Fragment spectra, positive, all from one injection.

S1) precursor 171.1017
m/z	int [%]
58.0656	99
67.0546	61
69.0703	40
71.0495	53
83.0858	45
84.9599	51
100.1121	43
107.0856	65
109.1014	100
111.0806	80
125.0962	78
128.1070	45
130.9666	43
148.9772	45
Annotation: The ion is C9H15O3+. (p = 1.00). It comes off at 74 s.
Peak formulas, by exact mass: m/z 67.0546 C5H7+; m/z 69.0703 C5H9+; m/z 71.0495 C4H7O+; m/z 83.0858 C6H11+; m/z 107.0856 C8H11+; m/z 109.1014 C8H13+; m/z 111.0806 C7H11O+; m/z 125.0962 C8H13O+

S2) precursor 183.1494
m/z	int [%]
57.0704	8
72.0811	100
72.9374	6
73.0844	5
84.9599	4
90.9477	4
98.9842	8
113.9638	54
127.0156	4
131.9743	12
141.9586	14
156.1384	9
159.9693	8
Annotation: Likely formula C10H18N2O ([M+H]+, ion C10H19N2O+). (p = 0.95). It comes off at 150 s.
Peak formulas, by exact mass: m/z 57.0704 C4H9+; m/z 72.0811 C4H10N+; m/z 156.1384 C9H18NO+

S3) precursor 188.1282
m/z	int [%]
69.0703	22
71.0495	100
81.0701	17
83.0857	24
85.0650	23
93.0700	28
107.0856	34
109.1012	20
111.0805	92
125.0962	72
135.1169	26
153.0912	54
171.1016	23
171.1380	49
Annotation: Likely formula C9H14O3 ([M+NH4]+, ion C9H18NO3+). (p = 0.90). It comes off at 77 s.
Peak formulas, by exact mass: m/z 69.0703 C5H9+; m/z 71.0495 C4H7O+; m/z 81.0701 C6H9+; m/z 83.0857 C6H11+; m/z 85.0650 C5H9O+; m/z 93.0700 C7H9+; m/z 107.0856 C8H11+; m/z 109.1012 C8H13+; m/z 111.0805 C7H11O+; m/z 125.0962 C8H13O+; m/z 153.0912 C9H13O2+; m/z 171.1016 C9H15O3+

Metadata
Organism or sample type: Homo sapiens
MS platform: Q Exactive
Material: human milk
Tags: Human milk, Breastmilk
